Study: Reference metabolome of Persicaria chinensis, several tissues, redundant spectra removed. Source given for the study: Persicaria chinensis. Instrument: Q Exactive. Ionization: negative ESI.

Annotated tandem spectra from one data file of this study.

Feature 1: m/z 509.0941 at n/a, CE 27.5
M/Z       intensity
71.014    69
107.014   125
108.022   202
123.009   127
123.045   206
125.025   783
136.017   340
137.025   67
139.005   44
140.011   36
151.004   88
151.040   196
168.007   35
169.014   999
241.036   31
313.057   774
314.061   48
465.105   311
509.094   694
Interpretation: Ion C22H21O14-, likely [M-H]- of C22H22O14; structure open. Estimated probability 0.99.
Peak assignments: 509.094: C22H21O14- (precursor) | 465.105: C21H21O12- | 313.057: C13H13O9- | 169.014: C7H5O5- | 151.040: C8H7O3- | 137.025: C7H5O3- | 136.017: C7H4O3-• | 125.025: C6H5O3- | 123.045: C7H7O2- | 108.022: C6H4O2-• | 71.014: C3H3O2-

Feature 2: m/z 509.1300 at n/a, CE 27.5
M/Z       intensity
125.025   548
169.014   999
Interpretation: Ion C23H25O13-, likely [M-H]- of C23H26O13; structure open. Estimated probability 0.96.
Peak assignments: 169.014: C7H5O5- | 125.025: C6H5O3-

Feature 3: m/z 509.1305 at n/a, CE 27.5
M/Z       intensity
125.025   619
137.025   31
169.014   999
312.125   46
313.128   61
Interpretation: Ion C23H25O13-, likely [M-H]- of C23H26O13; structure open. Estimated probability 0.94.
Peak assignments: 169.014: C7H5O5- | 125.025: C6H5O3-

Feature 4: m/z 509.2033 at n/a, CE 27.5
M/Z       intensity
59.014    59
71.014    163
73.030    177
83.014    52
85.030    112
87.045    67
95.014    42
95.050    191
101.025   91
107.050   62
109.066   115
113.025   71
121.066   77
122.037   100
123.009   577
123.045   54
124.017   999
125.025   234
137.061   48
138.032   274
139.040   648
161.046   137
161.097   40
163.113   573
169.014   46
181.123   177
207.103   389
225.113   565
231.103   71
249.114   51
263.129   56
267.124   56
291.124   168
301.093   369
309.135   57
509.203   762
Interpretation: Best ion formula, uncertain: C25H33O11-. Estimated probability 0.84.
Peak assignments: 509.203: C25H33O11- (precursor) | 309.135: C16H21O6- | 301.093: C13H17O8- | 291.124: C16H19O5- | 267.124: C14H19O5- | 263.129: C15H19O4- | 249.114: C14H17O4- | 231.103: C14H15O3- | 225.113: C12H17O4- | 207.103: C12H15O3- | 181.123: C11H17O2- | 169.014: C7H5O5- | 163.113: C11H15O- | 161.097: C11H13O- | 161.046: C6H9O5- | 139.040: C7H7O3- | 138.032: C7H6O3-• | 137.061: C8H9O2- | 125.025: C6H5O3- | 124.017: C6H4O3-• | 123.045: C7H7O2- | 122.037: C7H6O2-• | 121.066: C8H9O- | 113.025: C5H5O3- | 109.066: C7H9O- | 107.050: C7H7O- | 101.025: C4H5O3- | 95.050: C6H7O- | 95.014: C5H3O2- | 87.045: C4H7O2- | 85.030: C4H5O2- | 83.014: C4H3O2- | 73.030: C3H5O2- | 71.014: C3H3O2- | 59.014: C2H3O2-

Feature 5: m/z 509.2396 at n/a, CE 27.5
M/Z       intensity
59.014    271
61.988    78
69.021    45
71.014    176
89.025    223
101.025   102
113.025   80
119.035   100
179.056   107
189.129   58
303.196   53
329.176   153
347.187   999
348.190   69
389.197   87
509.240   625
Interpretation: Ion C26H37O10-, likely [M-H]- of C26H38O10; structure open. Estimated probability 0.98.
Peak assignments: 509.240: C26H37O10- (precursor) | 389.197: C22H29O6- | 347.187: C20H27O5- | 329.176: C20H25O4- | 303.196: C19H27O3- | 189.129: C13H17O- | 179.056: C6H11O6- | 119.035: C4H7O4- | 113.025: C5H5O3- | 101.025: C4H5O3- | 89.025: C3H5O3- | 71.014: C3H3O2- | 59.014: C2H3O2-

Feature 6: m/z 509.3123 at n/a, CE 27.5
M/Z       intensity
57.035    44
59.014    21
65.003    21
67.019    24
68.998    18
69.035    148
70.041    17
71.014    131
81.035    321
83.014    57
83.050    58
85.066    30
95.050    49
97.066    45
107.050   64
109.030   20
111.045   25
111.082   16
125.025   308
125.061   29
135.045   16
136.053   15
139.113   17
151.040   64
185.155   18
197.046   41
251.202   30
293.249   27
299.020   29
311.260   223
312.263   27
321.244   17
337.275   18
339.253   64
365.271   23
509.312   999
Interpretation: Best ion formula, uncertain: C28H45O8-. Estimated probability 0.83.
Peak assignments: 509.312: C28H45O8- (precursor) | 365.271: C22H37O4- | 337.275: C21H37O3- | 321.244: C20H33O3- | 311.260: C19H35O3- | 293.249: C19H33O2- | 251.202: C16H27O2- | 197.046: C9H9O5- | 185.155: C11H21O2- | 151.040: C8H7O3- | 139.113: C9H15O- | 135.045: C8H7O2- | 125.061: C7H9O2- | 125.025: C6H5O3- | 111.082: C7H11O- | 111.045: C6H7O2- | 109.030: C6H5O2- | 107.050: C7H7O- | 97.066: C6H9O- | 95.050: C6H7O- | 85.066: C5H9O- | 83.050: C5H7O- | 83.014: C4H3O2- | 81.035: C5H5O- | 71.014: C3H3O2- | 69.035: C4H5O- | 68.998: C3HO2- | 67.019: C4H3O- | 65.003: C4HO- | 59.014: C2H3O2- | 57.035: C3H5O-

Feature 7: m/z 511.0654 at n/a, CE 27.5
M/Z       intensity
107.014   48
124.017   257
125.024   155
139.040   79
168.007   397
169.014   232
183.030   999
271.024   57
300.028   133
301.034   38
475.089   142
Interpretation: Ion C22H20ClO12-, likely [M+Cl]- of C22H20O12; structure open. Estimated probability 0.95.
Peak assignments: 475.089: C22H19O12- | 300.028: C15H8O7-• | 183.030: C8H7O5- | 169.014: C7H5O5- | 168.007: C7H4O5-• | 139.040: C7H7O3- | 125.024: C6H5O3- | 124.017: C6H4O3-•

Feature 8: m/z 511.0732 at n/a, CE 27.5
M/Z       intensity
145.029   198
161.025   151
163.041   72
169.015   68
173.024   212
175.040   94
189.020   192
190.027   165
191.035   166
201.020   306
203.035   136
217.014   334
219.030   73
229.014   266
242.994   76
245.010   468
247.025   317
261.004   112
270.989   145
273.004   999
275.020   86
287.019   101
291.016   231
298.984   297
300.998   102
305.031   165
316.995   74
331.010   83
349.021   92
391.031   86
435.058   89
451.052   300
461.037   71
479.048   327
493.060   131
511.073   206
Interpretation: The ion is C21H19O15-. Estimated probability 1.00.
Peak assignments: 511.073: C21H19O15- (precursor) | 479.048: C20H15O14- | 461.037: C20H13O13- | 451.052: C19H15O13- | 435.058: C19H15O12- | 391.031: C17H11O11- | 349.021: C15H9O10- | 305.031: C14H9O8- | 291.016: C13H7O8- | 275.020: C13H7O7- | 247.025: C12H7O6- | 219.030: C11H7O5- | 203.035: C11H7O4- | 191.035: C10H7O4- | 190.027: C10H6O4-• | 175.040: C10H7O3- | 169.015: C7H5O5- | 163.041: C9H7O3- | 161.025: C9H5O3- | 145.029: C9H5O2-

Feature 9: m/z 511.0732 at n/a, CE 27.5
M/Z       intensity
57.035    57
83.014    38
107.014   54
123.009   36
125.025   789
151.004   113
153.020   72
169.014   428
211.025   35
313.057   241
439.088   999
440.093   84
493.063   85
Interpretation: Ion C21H19O15-, likely [M-H]- of C21H20O15; structure open. Estimated probability 0.99.
Peak assignments: 493.063: C21H17O14- | 439.088: C19H19O12- | 313.057: C13H13O9- | 169.014: C7H5O5- | 153.020: C7H5O4- | 125.025: C6H5O3- | 57.035: C3H5O-

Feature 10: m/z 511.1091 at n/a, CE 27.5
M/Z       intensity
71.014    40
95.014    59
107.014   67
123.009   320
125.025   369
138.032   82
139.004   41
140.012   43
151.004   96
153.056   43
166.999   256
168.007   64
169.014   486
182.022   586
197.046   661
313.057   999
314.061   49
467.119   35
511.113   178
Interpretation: The ion is C22H23O14-. Likely class: Tannins. Estimated probability 1.00.
Peak assignments: 511.113: C22H23O14- (precursor) | 313.057: C13H13O9- | 197.046: C9H9O5- | 182.022: C8H6O5-• | 169.014: C7H5O5- | 153.056: C8H9O3- | 125.025: C6H5O3- | 95.014: C5H3O2- | 71.014: C3H3O2-

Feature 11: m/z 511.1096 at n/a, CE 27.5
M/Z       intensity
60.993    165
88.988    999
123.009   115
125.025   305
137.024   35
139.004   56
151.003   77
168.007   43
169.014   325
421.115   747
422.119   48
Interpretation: Best ion formula, uncertain: C22H23O14-. Estimated probability 0.58.
Peak assignments: 421.115: C20H21O10- | 169.014: C7H5O5- | 125.025: C6H5O3- | 88.988: C2HO4- | 60.993: CHO3-

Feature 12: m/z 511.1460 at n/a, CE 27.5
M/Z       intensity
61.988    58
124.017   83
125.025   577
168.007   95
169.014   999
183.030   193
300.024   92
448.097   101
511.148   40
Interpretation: Ion C23H27O13-, likely [M-H]- of C23H28O13; structure open. Estimated probability 0.98.
Peak assignments: 511.148: C23H27O13- (precursor) | 183.030: C8H7O5- | 169.014: C7H5O5- | 125.025: C6H5O3-
